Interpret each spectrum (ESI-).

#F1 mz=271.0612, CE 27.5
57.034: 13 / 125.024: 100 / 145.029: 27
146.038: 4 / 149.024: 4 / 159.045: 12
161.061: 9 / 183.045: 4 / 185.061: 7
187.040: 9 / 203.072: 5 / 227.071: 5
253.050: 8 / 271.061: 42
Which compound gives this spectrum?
The ion is C15H11O5-.
Fragment ions: m/z 57.034 C3H5O-; m/z 125.024 C6H5O3-; m/z 145.029 C9H5O2-; m/z 149.024 C8H5O3-; m/z 159.045 C10H7O2-; m/z 185.061 C12H9O2- (C3H2O3 lost); m/z 187.040 C11H7O3- (C4H4O2 lost); m/z 227.071 C14H11O3- (CO2 lost); m/z 253.050 C15H9O4- (H2O lost); m/z 271.061 C15H11O5- precursor

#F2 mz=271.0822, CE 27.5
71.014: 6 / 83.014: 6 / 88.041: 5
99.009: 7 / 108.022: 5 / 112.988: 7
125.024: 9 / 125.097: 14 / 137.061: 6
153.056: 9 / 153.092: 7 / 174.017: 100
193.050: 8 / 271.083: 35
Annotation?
Tentative composition C12H15O7-.
Fragment ions: m/z 71.014 C3H3O2-; m/z 83.014 C4H3O2-; m/z 99.009 C4H3O3-; m/z 112.988 C4HO4-; m/z 125.024 C6H5O3-; m/z 125.097 C8H13O-; m/z 137.061 C8H9O2-; m/z 153.056 C8H9O3-; m/z 153.092 C9H13O2-; m/z 174.017 C6H6O6-•; m/z 193.050 C10H9O4- (C2H6O3 lost); m/z 271.083 C12H15O7- precursor

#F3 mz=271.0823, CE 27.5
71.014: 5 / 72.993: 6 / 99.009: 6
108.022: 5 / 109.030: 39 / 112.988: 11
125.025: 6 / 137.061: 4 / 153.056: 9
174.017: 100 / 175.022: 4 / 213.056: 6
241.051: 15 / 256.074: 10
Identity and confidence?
Tentative composition C12H15O7-.
Fragment ions: m/z 71.014 C3H3O2-; m/z 72.993 C2HO3-; m/z 99.009 C4H3O3-; m/z 109.030 C6H5O2-; m/z 112.988 C4HO4-; m/z 125.025 C6H5O3-; m/z 137.061 C8H9O2-; m/z 153.056 C8H9O3-; m/z 174.017 C6H6O6-•

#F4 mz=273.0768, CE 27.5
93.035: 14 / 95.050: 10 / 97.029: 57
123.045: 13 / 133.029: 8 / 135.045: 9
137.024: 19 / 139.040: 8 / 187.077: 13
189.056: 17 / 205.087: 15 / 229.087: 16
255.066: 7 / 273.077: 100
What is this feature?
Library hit: Afzelechin; C15H14O5; [M-H]-; C1(O)Cc2c(O)cc(O)cc2OC1c1ccc(O)cc1.
Fragment ions: m/z 93.035 C6H5O- (piece *c1ccc(O)cc1); m/z 95.050 C6H7O-; m/z 97.029 C5H5O2-; m/z 123.045 C7H7O2-; m/z 133.029 C8H5O2-; m/z 135.045 C8H7O2-; m/z 137.024 C7H5O3-; m/z 139.040 C7H7O3-; m/z 187.077 C12H11O2- (C3H2O3 lost); m/z 189.056 C11H9O3- (C4H4O2 lost); m/z 229.087 C14H13O3- (CO2 lost); m/z 255.066 C15H11O4- (H2O lost); m/z 273.077 C15H13O5- precursor

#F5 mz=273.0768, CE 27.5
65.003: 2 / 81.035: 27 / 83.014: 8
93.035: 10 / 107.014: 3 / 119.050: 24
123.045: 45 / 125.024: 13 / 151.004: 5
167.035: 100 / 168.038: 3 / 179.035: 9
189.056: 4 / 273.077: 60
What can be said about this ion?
[M-H]-, C15H14O5, O=C(CCc1ccc(O)cc1)c1c(O)cc(O)cc1O, phloretin [level 2].
Fragment ions: m/z 65.003 C4HO-; m/z 81.035 C5H5O-; m/z 83.014 C4H3O2-; m/z 93.035 C6H5O- (piece *c1ccc(O)cc1); m/z 119.050 C8H7O- (piece *CCc1ccc(O)cc1); m/z 123.045 C7H7O2-; m/z 125.024 C6H5O3- (piece *c1c(O)cc(O)cc1O); m/z 167.035 C8H7O4- (piece *CC(=O)c1c(O)cc(O)cc1O); m/z 179.035 C9H7O4- (piece *CCC(=O)c1c(O)cc(O)cc1O); m/z 189.056 C11H9O3- (C4H4O2 lost); m/z 273.077 C15H13O5- precursor

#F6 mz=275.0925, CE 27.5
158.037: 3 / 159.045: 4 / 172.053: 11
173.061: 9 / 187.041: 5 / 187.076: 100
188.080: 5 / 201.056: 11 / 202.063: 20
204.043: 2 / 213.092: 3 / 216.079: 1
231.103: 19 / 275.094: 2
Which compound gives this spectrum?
The ion is C15H15O5-.
Fragment ions: m/z 159.045 C10H7O2-; m/z 172.053 C11H8O2-•; m/z 173.061 C11H9O2-; m/z 187.041 C11H7O3- (C4H8O2 lost); m/z 187.076 C12H11O2- (C3H4O3 lost); m/z 201.056 C12H9O3- (C3H6O2 lost); m/z 202.063 C12H10O3-•; m/z 231.103 C14H15O3- (CO2 lost); m/z 275.094 C15H15O5- precursor

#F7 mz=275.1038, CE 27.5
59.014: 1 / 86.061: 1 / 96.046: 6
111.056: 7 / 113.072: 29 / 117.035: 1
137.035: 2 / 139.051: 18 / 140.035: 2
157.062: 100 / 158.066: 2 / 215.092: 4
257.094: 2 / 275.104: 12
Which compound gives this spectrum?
C14H15N2O4-; most likely C14H16N2O4 as [M-H]-. No structure assigned.
Fragment ions: m/z 96.046 C5H6NO-; m/z 111.056 C5H7N2O-; m/z 113.072 C5H9N2O-; m/z 139.051 C6H7N2O2-; m/z 157.062 C6H9N2O3-; m/z 275.104 C14H15N2O4- precursor

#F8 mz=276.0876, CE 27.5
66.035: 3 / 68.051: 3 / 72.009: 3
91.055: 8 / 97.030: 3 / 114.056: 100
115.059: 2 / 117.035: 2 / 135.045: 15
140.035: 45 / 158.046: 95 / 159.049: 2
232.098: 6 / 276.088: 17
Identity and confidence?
C14H14NO5-; most likely C14H15NO5 as [M-H]-. No structure assigned. Class: Carboxylic acids and derivatives.
Structure candidates for C14H15NO5 [M-H]-, most likely first: 2-(2-phenylacetyl)oxycarbonylpyrrolidine-1-carboxylic acid, O=C(Cc1ccccc1)OC(=O)C1CCCN1C(=O)O: 0.06; C=C(CC(NC(=O)Cc1ccccc1)C(=O)O)C(=O)O (in silico): 0.04; none of these: 0.90
Fragment ions: m/z 91.055 C7H7-; m/z 114.056 C5H8NO2-; m/z 135.045 C8H7O2-; m/z 140.035 C6H6NO3-; m/z 158.046 C6H8NO4-; m/z 232.098 C13H14NO3- (CO2 lost); m/z 276.088 C14H14NO5- precursor

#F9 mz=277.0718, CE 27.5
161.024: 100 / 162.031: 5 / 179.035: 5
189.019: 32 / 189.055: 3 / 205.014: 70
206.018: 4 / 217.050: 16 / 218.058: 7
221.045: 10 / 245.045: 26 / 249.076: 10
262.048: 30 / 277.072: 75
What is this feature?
The ion is C14H13O6-.
Fragment ions: m/z 161.024 C9H5O3-; m/z 179.035 C9H7O4- (C5H6O2 lost); m/z 217.050 C12H9O4- (C2H4O2 lost); m/z 221.045 C11H9O5- (C3H4O lost); m/z 245.045 C13H9O5- (CH4O lost); m/z 249.076 C13H13O5- (CO lost); m/z 262.048 C13H10O6-•; m/z 277.072 C14H13O6- precursor

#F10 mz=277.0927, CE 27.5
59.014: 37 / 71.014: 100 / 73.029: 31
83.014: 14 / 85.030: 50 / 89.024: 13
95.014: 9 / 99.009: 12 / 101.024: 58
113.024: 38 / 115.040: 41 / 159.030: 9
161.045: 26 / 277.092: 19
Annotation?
The ion is C11H17O8-.
Fragment ions: m/z 59.014 C2H3O2-; m/z 71.014 C3H3O2-; m/z 73.029 C3H5O2-; m/z 83.014 C4H3O2-; m/z 85.030 C4H5O2-; m/z 89.024 C3H5O3-; m/z 95.014 C5H3O2-; m/z 99.009 C4H3O3-; m/z 101.024 C4H5O3-; m/z 113.024 C5H5O3-; m/z 115.040 C5H7O3-; m/z 159.030 C6H7O5-; m/z 161.045 C6H9O5-; m/z 277.092 C11H17O8- precursor

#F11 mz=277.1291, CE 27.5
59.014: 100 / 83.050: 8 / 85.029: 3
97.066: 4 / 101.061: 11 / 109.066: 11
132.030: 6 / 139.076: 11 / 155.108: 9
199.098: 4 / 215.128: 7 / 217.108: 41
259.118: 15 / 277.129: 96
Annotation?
The ion is C12H21O7-.
Fragment ions: m/z 59.014 C2H3O2-; m/z 83.050 C5H7O-; m/z 101.061 C5H9O2-; m/z 109.066 C7H9O-; m/z 139.076 C8H11O2-; m/z 155.108 C9H15O2-; m/z 215.128 C11H19O4- (CH2O3 lost); m/z 217.108 C10H17O5- (C2H4O2 lost); m/z 259.118 C12H19O6- (H2O lost); m/z 277.129 C12H21O7- precursor

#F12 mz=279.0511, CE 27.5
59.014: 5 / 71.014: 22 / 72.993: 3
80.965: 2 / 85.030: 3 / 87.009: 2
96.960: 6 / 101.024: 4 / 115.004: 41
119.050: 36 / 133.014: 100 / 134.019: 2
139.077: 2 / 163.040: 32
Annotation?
The ion is C13H11O7-. Class: Cinnamic acids and derivatives.
Fragment ions: m/z 59.014 C2H3O2-; m/z 71.014 C3H3O2-; m/z 115.004 C4H3O4-; m/z 119.050 C8H7O-; m/z 133.014 C4H5O5-; m/z 163.040 C9H7O3-

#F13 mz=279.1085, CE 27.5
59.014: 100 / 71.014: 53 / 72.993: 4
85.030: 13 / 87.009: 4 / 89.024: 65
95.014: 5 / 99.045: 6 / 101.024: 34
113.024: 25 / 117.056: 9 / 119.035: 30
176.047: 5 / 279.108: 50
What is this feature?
C11H19O8-; most likely C11H20O8 as [M-H]-. No structure assigned.
Fragment ions: m/z 59.014 C2H3O2-; m/z 71.014 C3H3O2-; m/z 85.030 C4H5O2-; m/z 89.024 C3H5O3-; m/z 95.014 C5H3O2-; m/z 99.045 C5H7O2-; m/z 101.024 C4H5O3-; m/z 113.024 C5H5O3-; m/z 117.056 C5H9O3-; m/z 119.035 C4H7O4-; m/z 279.108 C11H19O8- precursor

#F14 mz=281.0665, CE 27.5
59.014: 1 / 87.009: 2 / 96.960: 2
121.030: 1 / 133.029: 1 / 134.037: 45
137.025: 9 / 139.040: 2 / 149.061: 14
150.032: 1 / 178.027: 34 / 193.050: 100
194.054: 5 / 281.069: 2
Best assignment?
C13H13O7-; most likely C13H14O7 as [M-H]-. No structure assigned. Class: Cinnamic acids and derivatives.
Fragment ions: m/z 134.037 C8H6O2-•; m/z 137.025 C7H5O3-; m/z 149.061 C9H9O2-; m/z 178.027 C9H6O4-•; m/z 193.050 C10H9O4- (C3H4O3 lost); m/z 281.069 C13H13O7- precursor

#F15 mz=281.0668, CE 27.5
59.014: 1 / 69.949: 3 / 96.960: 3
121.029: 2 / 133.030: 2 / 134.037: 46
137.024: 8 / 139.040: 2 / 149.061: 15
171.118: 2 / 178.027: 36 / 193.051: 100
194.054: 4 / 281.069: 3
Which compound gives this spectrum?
C13H13O7-; most likely C13H14O7 as [M-H]-. No structure assigned.
Fragment ions: m/z 134.037 C8H6O2-•; m/z 137.024 C7H5O3-; m/z 149.061 C9H9O2-; m/z 178.027 C9H6O4-•; m/z 193.051 C10H9O4- (C3H4O3 lost); m/z 281.069 C13H13O7- precursor

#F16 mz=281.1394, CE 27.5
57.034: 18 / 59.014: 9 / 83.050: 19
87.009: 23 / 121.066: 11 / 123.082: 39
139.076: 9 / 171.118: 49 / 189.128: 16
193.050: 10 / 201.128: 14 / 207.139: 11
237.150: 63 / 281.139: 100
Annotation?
C15H21O5-; most likely C15H22O5 as [M-H]-. No structure assigned. Class: Prenol lipids.
Structure candidates for C15H22O5 [M-H]-, most likely first: CC(C=CC1(O)C2(C)COC1(C)CC(O)C2)=CC(=O)O: 0.43; CC(C=CC1CC2(CO2)CC(CC(=O)O)O1)=CCCO: 0.09; none of these: 0.48
Fragment ions: m/z 57.034 C3H5O-; m/z 59.014 C2H3O2-; m/z 83.050 C5H7O-; m/z 87.009 C3H3O3-; m/z 121.066 C8H9O-; m/z 123.082 C8H11O-; m/z 139.076 C8H11O2-; m/z 171.118 C13H15-; m/z 189.128 C13H17O- (C2H4O4 lost); m/z 193.050 C10H9O4- (C5H12O lost); m/z 201.128 C14H17O- (CH4O4 lost); m/z 207.139 C13H19O2- (C2H2O3 lost); m/z 237.150 C14H21O3- (CO2 lost); m/z 281.139 C15H21O5- precursor

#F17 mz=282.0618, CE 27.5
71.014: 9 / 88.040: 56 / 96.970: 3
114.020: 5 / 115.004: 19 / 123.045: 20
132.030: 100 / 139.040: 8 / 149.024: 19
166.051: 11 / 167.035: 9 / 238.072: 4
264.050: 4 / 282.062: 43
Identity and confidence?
C12H12NO7-; most likely C12H13NO7 as [M-H]-. No structure assigned.
Structure candidates for C12H13NO7 [M-H]-, most likely first: COc1cc(C(=O)NC(CC(=O)O)C(=O)O)ccc1O (in silico): 0.06; 2-[(2-hydroxy-4-methoxybenzoyl)amino]butanedioic acid, COc1ccc(C(=O)NC(CC(=O)O)C(=O)O)c(O)c1: 0.04; COc1cc(O)ccc1C(=O)NC(CC(=O)O)C(=O)O (in silico): 0.03; none of these: 0.87
Fragment ions: m/z 71.014 C3H3O2-; m/z 88.040 C3H6NO2-; m/z 114.020 C4H4NO3-; m/z 115.004 C4H3O4-; m/z 123.045 C7H7O2-; m/z 132.030 C4H6NO4-; m/z 139.040 C7H7O3-; m/z 149.024 C8H5O3-; m/z 166.051 C8H8NO3-; m/z 167.035 C8H7O4-; m/z 238.072 C11H12NO5- (CO2 lost); m/z 282.062 C12H12NO7- precursor

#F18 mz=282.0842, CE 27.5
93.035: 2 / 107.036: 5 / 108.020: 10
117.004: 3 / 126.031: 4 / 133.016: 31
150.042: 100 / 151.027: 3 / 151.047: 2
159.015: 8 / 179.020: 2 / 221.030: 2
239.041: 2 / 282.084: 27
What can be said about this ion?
Guanosine, C10H13N5O5, [M-H]-, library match (level 2). SMILES C1(O)C(O)C(CO)OC1n1cnc2c(=O)nc(N)[nH]c21. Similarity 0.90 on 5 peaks.
Fragment ions: m/z 107.036 C4H3N4-; m/z 108.020 C4H2N3O-; m/z 126.031 C4H4N3O2-; m/z 150.042 C5H4N5O- (piece *n1cnc2c(=O)nc(N)[nH]c21); m/z 282.084 C10H12N5O5- precursor

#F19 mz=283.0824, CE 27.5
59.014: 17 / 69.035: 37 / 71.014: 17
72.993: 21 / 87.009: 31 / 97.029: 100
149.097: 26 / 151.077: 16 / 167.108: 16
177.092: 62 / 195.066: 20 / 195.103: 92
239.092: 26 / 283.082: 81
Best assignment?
C13H15O7-; most likely C13H16O7 as [M-H]-. No structure assigned.
Structure candidates for C13H16O7 [M-H]-, most likely first: Purpurogenic acid, O=C(O)C=CCCCCC1OC(=O)C(CO)=C1C(=O)O: 0.22; none of these: 0.78
Fragment ions: m/z 59.014 C2H3O2-; m/z 69.035 C4H5O-; m/z 71.014 C3H3O2-; m/z 72.993 C2HO3-; m/z 87.009 C3H3O3-; m/z 97.029 C5H5O2-; m/z 149.097 C10H13O-; m/z 151.077 C9H11O2-; m/z 167.108 C10H15O2-; m/z 177.092 C11H13O2-; m/z 195.066 C10H11O4- (C3H4O3 lost); m/z 195.103 C11H15O3- (C2O4 lost); m/z 239.092 C12H15O5- (CO2 lost); m/z 283.082 C13H15O7- precursor

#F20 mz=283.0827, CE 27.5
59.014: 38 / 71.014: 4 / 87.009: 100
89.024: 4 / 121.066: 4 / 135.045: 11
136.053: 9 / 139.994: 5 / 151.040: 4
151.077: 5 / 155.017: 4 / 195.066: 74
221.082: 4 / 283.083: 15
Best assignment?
The ion is C13H15O7-.
Fragment ions: m/z 59.014 C2H3O2-; m/z 71.014 C3H3O2-; m/z 87.009 C3H3O3-; m/z 89.024 C3H5O3-; m/z 121.066 C8H9O-; m/z 135.045 C8H7O2-; m/z 151.040 C8H7O3-; m/z 151.077 C9H11O2-; m/z 195.066 C10H11O4- (C3H4O3 lost); m/z 283.083 C13H15O7- precursor

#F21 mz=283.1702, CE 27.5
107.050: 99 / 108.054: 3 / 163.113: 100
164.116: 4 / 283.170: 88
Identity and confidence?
C19H23O2-; most likely C19H24O2 as [M-H]-. No structure assigned. Class: Benzene and substituted derivatives.
Structure candidates for C19H24O2 [M-H]-, most likely first: Cc1ccc(O)c(Cc2cc(C)cc(C(C)(C)C)c2O)c1: 0.47; none of these: 0.53
Fragment ions: m/z 107.050 C7H7O-; m/z 163.113 C11H15O-; m/z 283.170 C19H23O2- precursor

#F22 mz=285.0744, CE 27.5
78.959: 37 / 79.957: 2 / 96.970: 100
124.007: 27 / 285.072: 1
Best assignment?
C9H18O8P-; most likely C9H19O8P as [M-H]-. No structure assigned.
Fragment ions: m/z 78.959 O3P-; m/z 96.970 H2O4P-; m/z 285.072 C9H18O8P- precursor

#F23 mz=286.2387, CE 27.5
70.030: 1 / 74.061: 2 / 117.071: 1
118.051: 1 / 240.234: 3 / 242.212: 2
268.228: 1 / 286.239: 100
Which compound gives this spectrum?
The ion is C16H32NO3-.
Fragment ions: m/z 70.030 C3H4NO-; m/z 74.061 C3H8NO-; m/z 117.071 C9H9-; m/z 118.051 C4H8NO3-; m/z 240.234 C15H30NO- (CH2O2 lost); m/z 242.212 C14H28NO2- (C2H4O lost); m/z 268.228 C16H30NO2- (H2O lost); m/z 286.239 C16H32NO3- precursor

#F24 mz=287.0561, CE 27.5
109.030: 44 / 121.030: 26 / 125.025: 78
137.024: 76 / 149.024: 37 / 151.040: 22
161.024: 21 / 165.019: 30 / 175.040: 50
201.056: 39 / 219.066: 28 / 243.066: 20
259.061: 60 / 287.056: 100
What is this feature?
The ion is C15H11O6-.
Fragment ions: m/z 109.030 C6H5O2-; m/z 121.030 C7H5O2-; m/z 125.025 C6H5O3-; m/z 137.024 C7H5O3-; m/z 149.024 C8H5O3-; m/z 151.040 C8H7O3-; m/z 161.024 C9H5O3-; m/z 165.019 C8H5O4-; m/z 175.040 C10H7O3-; m/z 201.056 C12H9O3- (C3H2O3 lost); m/z 243.066 C14H11O4- (CO2 lost); m/z 259.061 C14H11O5- (CO lost); m/z 287.056 C15H11O6- precursor

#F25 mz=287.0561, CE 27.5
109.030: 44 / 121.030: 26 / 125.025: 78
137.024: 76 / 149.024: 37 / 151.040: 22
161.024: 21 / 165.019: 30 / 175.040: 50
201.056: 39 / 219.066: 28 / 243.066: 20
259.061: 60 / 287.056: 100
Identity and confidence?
The ion is C15H11O6-.
Fragment ions: m/z 109.030 C6H5O2-; m/z 121.030 C7H5O2-; m/z 125.025 C6H5O3-; m/z 137.024 C7H5O3-; m/z 149.024 C8H5O3-; m/z 151.040 C8H7O3-; m/z 161.024 C9H5O3-; m/z 165.019 C8H5O4-; m/z 175.040 C10H7O3-; m/z 201.056 C12H9O3- (C3H2O3 lost); m/z 243.066 C14H11O4- (CO2 lost); m/z 259.061 C14H11O5- (CO lost); m/z 287.056 C15H11O6- precursor

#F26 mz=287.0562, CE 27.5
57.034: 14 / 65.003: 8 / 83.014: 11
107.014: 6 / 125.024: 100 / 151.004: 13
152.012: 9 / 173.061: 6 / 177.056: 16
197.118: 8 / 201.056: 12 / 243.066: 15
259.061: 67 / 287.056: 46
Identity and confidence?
C15H12O6, seen as [M-H]-. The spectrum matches Dihydrokaempferol, Oc1cc(O)cc2c1C(=O)C(O)C(c1ccc(O)cc1)O2 (MSI level 2). Could also be Maesopsin (O=C1c2c(O)cc(O)cc2OC1(O)Cc1ccc(O)cc1).
Fragment ions: m/z 57.034 C3H5O-; m/z 65.003 C4HO-; m/z 83.014 C4H3O2-; m/z 125.024 C6H5O3-; m/z 173.061 C11H9O2-; m/z 201.056 C12H9O3- (C3H2O3 lost); m/z 243.066 C14H11O4- (CO2 lost); m/z 259.061 C14H11O5- (CO lost); m/z 287.056 C15H11O6- precursor

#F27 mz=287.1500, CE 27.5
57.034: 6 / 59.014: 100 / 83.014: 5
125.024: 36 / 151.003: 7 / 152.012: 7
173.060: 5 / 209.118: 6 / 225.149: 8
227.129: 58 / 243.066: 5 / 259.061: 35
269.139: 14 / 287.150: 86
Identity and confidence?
The ion is C14H23O6-.
Fragment ions: m/z 57.034 C3H5O-; m/z 59.014 C2H3O2-; m/z 83.014 C4H3O2-; m/z 125.024 C6H5O3-; m/z 173.060 C11H9O2-; m/z 209.118 C12H17O3- (C2H6O3 lost); m/z 225.149 C13H21O3- (CH2O3 lost); m/z 227.129 C12H19O4- (C2H4O2 lost); m/z 269.139 C14H21O5- (H2O lost); m/z 287.150 C14H23O6- precursor

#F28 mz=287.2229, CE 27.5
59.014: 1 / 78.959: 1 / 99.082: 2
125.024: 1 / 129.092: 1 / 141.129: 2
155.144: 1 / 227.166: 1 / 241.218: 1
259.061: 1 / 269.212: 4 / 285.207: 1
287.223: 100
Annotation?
The ion is C16H31O4-. Class: Fatty Acyls.
Fragment ions: m/z 59.014 C2H3O2-; m/z 99.082 C6H11O-; m/z 129.092 C7H13O2-; m/z 141.129 C9H17O-; m/z 155.144 C10H19O-; m/z 227.166 C13H23O3- (C3H8O lost); m/z 241.218 C15H29O2- (CH2O2 lost); m/z 269.212 C16H29O3- (H2O lost); m/z 287.223 C16H31O4- precursor

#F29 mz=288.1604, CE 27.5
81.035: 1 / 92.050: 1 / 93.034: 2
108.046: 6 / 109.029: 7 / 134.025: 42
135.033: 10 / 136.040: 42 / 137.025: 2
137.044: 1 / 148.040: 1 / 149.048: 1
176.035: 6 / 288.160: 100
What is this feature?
C17H22NO3-; most likely C17H23NO3 as [M-H]-. No structure assigned.
Fragment ions: m/z 93.034 C6H5O-; m/z 108.046 C6H6NO-; m/z 109.029 C6H5O2-; m/z 134.025 C7H4NO2-; m/z 135.033 C7H5NO2-•; m/z 136.040 C7H6NO2-; m/z 137.025 C7H5O3-; m/z 176.035 C9H6NO3-; m/z 288.160 C17H22NO3- precursor

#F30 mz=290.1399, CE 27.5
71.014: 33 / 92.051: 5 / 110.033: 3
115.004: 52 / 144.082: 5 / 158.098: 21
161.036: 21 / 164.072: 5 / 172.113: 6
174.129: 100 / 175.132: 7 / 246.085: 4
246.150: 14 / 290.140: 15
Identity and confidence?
The ion is C16H20NO4-.
Fragment ions: m/z 71.014 C3H3O2-; m/z 92.051 C6H6N-; m/z 115.004 C4H3O4-; m/z 144.082 C10H10N-; m/z 158.098 C11H12N-; m/z 164.072 C9H10NO2-; m/z 172.113 C12H14N-; m/z 174.129 C12H16N-; m/z 246.150 C15H20NO2- (CO2 lost); m/z 290.140 C16H20NO4- precursor

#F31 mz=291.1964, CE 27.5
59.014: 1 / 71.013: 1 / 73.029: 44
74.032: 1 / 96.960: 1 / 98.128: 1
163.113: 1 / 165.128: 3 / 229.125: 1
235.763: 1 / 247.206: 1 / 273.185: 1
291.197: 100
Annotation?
C18H27O3-; most likely C18H28O3 as [M-H]-. No structure assigned.
Fragment ions: m/z 73.029 C3H5O2-; m/z 165.128 C11H17O-; m/z 291.197 C18H27O3- precursor

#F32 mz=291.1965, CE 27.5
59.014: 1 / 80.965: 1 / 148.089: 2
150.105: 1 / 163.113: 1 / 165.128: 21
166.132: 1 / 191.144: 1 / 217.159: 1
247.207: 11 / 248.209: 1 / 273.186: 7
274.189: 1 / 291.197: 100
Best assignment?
C18H27O3-; most likely C18H28O3 as [M-H]-. No structure assigned.
Structure candidates for C18H28O3 [M-H]-, most likely first: 8-[3-oxo-2-[(E)-pent-2-enyl]cyclopenten-1-yl]octanoic acid, CCC=CCC1=C(CCCCCCCC(=O)O)CCC1=O: 0.28; 10-OPDA, CCC=CCC1C=CC(=O)C1CCCCCCCC(=O)O: 0.12; CCCCC=CC1CCC(=O)C1CC=CCCCC(=O)O: 0.04; none of these: 0.56
Fragment ions: m/z 163.113 C11H15O-; m/z 165.128 C11H17O-; m/z 191.144 C13H19O-; m/z 247.207 C17H27O- (CO2 lost); m/z 273.186 C18H25O2- (H2O lost); m/z 291.197 C18H27O3- precursor

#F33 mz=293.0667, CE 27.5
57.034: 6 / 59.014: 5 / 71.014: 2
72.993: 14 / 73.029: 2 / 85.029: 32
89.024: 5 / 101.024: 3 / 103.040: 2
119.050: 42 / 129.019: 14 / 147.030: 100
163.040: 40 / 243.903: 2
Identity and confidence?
C14H13O7-; most likely C14H14O7 as [M-H]-. No structure assigned. Class: Cinnamic acids and derivatives.
Structure candidates for C14H14O7 [M-H]-, most likely first: O=C(O)CCC(OC(=O)C=Cc1ccc(O)cc1)C(=O)O (in silico): 0.20; none of these: 0.80
Fragment ions: m/z 57.034 C3H5O-; m/z 59.014 C2H3O2-; m/z 72.993 C2HO3-; m/z 85.029 C4H5O2-; m/z 89.024 C3H5O3-; m/z 119.050 C8H7O-; m/z 129.019 C5H5O4-; m/z 147.030 C5H7O5-; m/z 163.040 C9H7O3-

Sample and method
Source given for the study: Saraca dives
Mass spectrometer: Q Exactive
Title: Reference metabolome of Saraca dives, several tissues, redundant spectra removed
